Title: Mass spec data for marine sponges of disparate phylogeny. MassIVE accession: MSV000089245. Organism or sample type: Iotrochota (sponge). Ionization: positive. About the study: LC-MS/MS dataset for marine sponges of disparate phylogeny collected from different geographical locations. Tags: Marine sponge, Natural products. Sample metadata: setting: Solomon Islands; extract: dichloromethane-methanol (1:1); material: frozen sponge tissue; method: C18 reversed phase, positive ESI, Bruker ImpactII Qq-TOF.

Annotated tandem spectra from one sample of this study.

Spectrum(spectrum=1, prec_mz=656.5467, precursor_charge="1+", rt_sec=1074, ions={144.1014: (9, "C7H14NO2+"), 162.1116: (5, "C7H16NO3+"), 236.1488: (57, "C10H22NO5+"), 237.1510: 6, 428.3363: (18, "C24H46NO5+"), 429.3404: 4, 446.3469: (95, "C24H48NO6+"), 447.3498: 23, 448.3539: 3, 656.5444: (100, "C38H74NO7+ precursor")})
Result: DGTS or DGTA betaine lipid; DGTS 28:0; C38H73NO7; [M+H]+.

Spectrum(spectrum=2, prec_mz=760.5891, precursor_charge="1+", rt_sec=1085, ions={138.0548: (7, "C7H8NO2+"), 184.0730: (100, "C5H15NO4P+"), 185.0758: 6, 186.0767: 5, 204.0863: (18, "C8H14NO5+"), 236.1502: 7, 474.3791: 7, 556.5291: (7, "C34H70NO4+"), 758.5933: 16, 760.5867: (14, "C42H83NO8P+ precursor")})
Result: phosphatidylcholine; PC 34:1; C42H82NO8P; [M+H]+. Only the total of carbons and double bonds is known.

Spectrum(spectrum=3, prec_mz=449.3415, precursor_charge="1+", rt_sec=1091, ions={171.0798: (8, "C12H11O+"), 187.0748: (35, "C12H11O2+"), 197.0956: (6, "C14H13O+"), 199.0743: (7, "C13H11O2+"), 211.0747: (7, "C14H11O2+"), 221.0953: (7, "C16H13O+"), 225.0905: (14, "C15H13O2+"), 238.0985: (7, "C16H14O2+•"), 253.1213: (14, "C17H17O2+"), 449.3405: (100, "C31H45O2+ precursor")})
Result: Best ion formula, uncertain: C31H45O2+. Likely class: Prenol lipids. (p = 0.88)

Spectrum(spectrum=4, prec_mz=773.6259, precursor_charge="1+", rt_sec=1092, ions={126.0544: (22, "C6H8NO2+"), 138.0544: (41, "C7H8NO2+"), 144.0650: (12, "C6H10NO3+"), 168.0650: (22, "C8H10NO3+"), 184.0728: (12, "C9H12O4+•"), 186.0759: (22, "C8H12NO4+"), 204.0862: (100, "C8H14NO5+"), 205.0893: 9, 570.5448: (28, "C35H72NO4+"), 571.5485: 10})
Result: Ion C43H85N2O9+, likely [M+H]+ of C43H84N2O9; structure open. Likely class: Organooxygen compounds. (p = 0.91).
Candidates for C43H84N2O9 [M+H]+, with the chance of each: CCCCCCCCCCCCCCCC(=O)NC(COC1OC(CO)C(O)C(O)C1NC(C)=O)C(O)C(O)CCCCCCCCCCCCC(C)C (in silico), p=11% | something else, p=89%

Spectrum(spectrum=5, prec_mz=780.5543, precursor_charge="1+", rt_sec=1105, ions={86.0956: (4, "C5H12N+"), 104.1069: 2, 124.9998: 3, 146.9812: 6, 184.0727: (100, "C5H15NO4P+"), 185.0757: 5, 299.2571: (7, "C18H35O3+"), 595.4683: 3, 778.5331: 9, 780.5519: (17, "C44H79NO8P+ precursor")})
Result: Ion C44H79NO8P+, likely [M+H]+ of C44H78NO8P; structure open. Likely class: Glycerophospholipids. (p = 0.98)

Spectrum(spectrum=6, prec_mz=569.4338, precursor_charge="1+", rt_sec=1117, ions={95.0854: (13, "C7H11+"), 105.0694: (16, "C8H9+"), 107.0850: (14, "C8H11+"), 109.1007: (100, "C8H13+"), 119.0852: (27, "C9H11+"), 121.1007: (17, "C9H13+"), 127.1112: (24, "C8H15O+"), 145.1003: (17, "C11H13+"), 157.1000: (16, "C12H13+"), 569.4328: (26, "C40H57O2+ precursor")})
Result: Ion C40H57O2+, likely [M+H]+ of C40H56O2; structure open. Likely class: Prenol lipids. (p = 0.93).
Candidates for C40H56O2 [M+H]+, with the chance of each: Zeaxanthin, CC(C=CC=C(C)C=CC1=C(C)CC(O)CC1(C)C)=CC=CC=C(C)C=CC=C(C)C=CC1=C(C)CC(O)CC1(C)C, p=30% | CC(C=CC=C(C)C=CC1=C(C)CCCC1(C)C)=CC=CC=C(C)C=CC=C(C)C1=CC2C(C)(C)CC(O)CC2(C)O1, p=5% | Cryptocapsin, CC(C=CC=C(C)C=CC(=O)C1(C)CC(O)CC1(C)C)=CC=CC=C(C)C=CC=C(C)C=CC1=C(C)CCCC1(C)C, p=4% | something else, p=61%

Spectrum(spectrum=7, prec_mz=540.5348, precursor_charge="1+", rt_sec=1288, ions={74.0597: (5, "C3H8NO+"), 284.2581: (100, "C17H34NO2+"), 285.2614: 19, 298.2726: (5, "C18H36NO2+"), 330.3356: (6, "C20H44NO2+"), 522.5249: (6, "C34H68NO2+ (H2O lost)"), 540.5350: (39, "C34H70NO3+ precursor")})
Result: Ion C34H70NO3+, likely [M+H]+ of C34H69NO3; structure open. Likely class: Fatty Acyls. (p = 0.96)

Spectrum(spectrum=8, prec_mz=702.5436, precursor_charge="1+", rt_sec=1495, ions={86.0966: 3, 124.9997: (4, "C2H6O4P+"), 168.0780: (43, "C5H15NO3P+"), 169.0808: 2, 184.0728: (100, "C5H15NO4P+"), 185.0754: 5, 445.3152: 3, 549.4868: 3, 702.5430: (9, "C39H77NO7P+ precursor")})
Result: Ion formula C39H77NO7P+; adduct and structure open. Likely class: Glycerophospholipids. (p = 0.99)

Spectrum(spectrum=9, prec_mz=744.5552, precursor_charge="1+", rt_sec=1500, ions={86.0964: 3, 124.9994: 3, 184.0728: (100, "C5H15NO4P+"), 185.0760: 5, 224.2004: 1, 226.2161: (10, "C14H28NO+"), 486.4652: 2, 741.7056: 2, 742.7175: 11, 744.5530: (22, "C41H79NO8P+ precursor")})
Result: Ion formula C41H79NO8P+; adduct and structure open. Likely class: Glycerophospholipids. (p = 1.00)
